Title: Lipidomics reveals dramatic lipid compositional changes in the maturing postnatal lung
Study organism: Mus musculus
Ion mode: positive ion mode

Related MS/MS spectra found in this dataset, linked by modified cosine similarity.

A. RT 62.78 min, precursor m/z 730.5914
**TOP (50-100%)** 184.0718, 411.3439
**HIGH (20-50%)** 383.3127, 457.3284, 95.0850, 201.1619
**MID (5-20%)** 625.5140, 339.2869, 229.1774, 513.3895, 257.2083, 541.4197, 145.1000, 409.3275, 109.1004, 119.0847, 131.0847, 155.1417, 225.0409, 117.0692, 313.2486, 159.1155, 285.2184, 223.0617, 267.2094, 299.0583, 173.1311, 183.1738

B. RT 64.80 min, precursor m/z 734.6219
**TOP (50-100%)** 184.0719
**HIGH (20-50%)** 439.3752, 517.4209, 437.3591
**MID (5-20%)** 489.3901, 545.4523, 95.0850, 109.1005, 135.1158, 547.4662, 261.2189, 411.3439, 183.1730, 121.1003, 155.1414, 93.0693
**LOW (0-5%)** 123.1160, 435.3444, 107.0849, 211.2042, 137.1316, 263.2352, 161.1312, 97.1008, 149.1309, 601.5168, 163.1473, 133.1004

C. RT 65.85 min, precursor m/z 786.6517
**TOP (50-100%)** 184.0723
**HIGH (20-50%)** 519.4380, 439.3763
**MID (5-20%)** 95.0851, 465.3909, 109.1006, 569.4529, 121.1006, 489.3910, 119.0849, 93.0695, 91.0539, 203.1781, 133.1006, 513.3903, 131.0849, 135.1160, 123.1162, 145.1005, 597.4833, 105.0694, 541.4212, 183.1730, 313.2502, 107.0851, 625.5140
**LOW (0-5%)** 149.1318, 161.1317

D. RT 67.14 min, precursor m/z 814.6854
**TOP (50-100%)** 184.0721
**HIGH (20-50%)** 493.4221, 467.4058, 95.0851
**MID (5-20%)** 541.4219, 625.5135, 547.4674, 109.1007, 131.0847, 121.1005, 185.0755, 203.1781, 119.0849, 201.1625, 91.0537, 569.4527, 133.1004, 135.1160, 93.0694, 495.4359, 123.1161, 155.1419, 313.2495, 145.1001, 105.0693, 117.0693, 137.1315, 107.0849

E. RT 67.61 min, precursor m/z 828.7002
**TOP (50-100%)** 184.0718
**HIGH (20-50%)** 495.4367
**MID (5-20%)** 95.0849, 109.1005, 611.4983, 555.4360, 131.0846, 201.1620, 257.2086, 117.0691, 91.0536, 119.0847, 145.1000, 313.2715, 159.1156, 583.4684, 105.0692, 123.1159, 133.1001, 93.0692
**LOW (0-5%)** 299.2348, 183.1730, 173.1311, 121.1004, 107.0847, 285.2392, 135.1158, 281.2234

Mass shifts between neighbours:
D vs C: delta m/z 28.0336, +C2H4
C vs B: delta m/z 52.0298, +C4H4
C vs A: delta m/z 56.0603, +C4H8
E vs D: delta m/z 14.0148, +CH2

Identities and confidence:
C: triacylglycerol; TG 46:5; C49H84O6; [M+NH4]+. Sum composition; the individual chains are not resolved.
D: Fragment formulas: 541.4219 C35H57O4+, 493.4221 C31H57O4+, 467.4058 C29H55O4+, 95.0851 C7H11+. triacylglycerol; TG 48:5; C51H88O6; [M+NH4]+. Only the total of carbons and double bonds is known.
B: Level 3: TG 42:3 | C45H80O6 | [M+NH4]+. Only the total of carbons and double bonds is known.
A: [M+NH4]+ of TG 42:5, C45H76O6 (rule-based lipid annotation).
E: Assigned ions: 495.4367 C31H59O4+, 95.0849 C7H11+. triacylglycerol; TG 49:5; C52H90O6; [M+NH4]+.
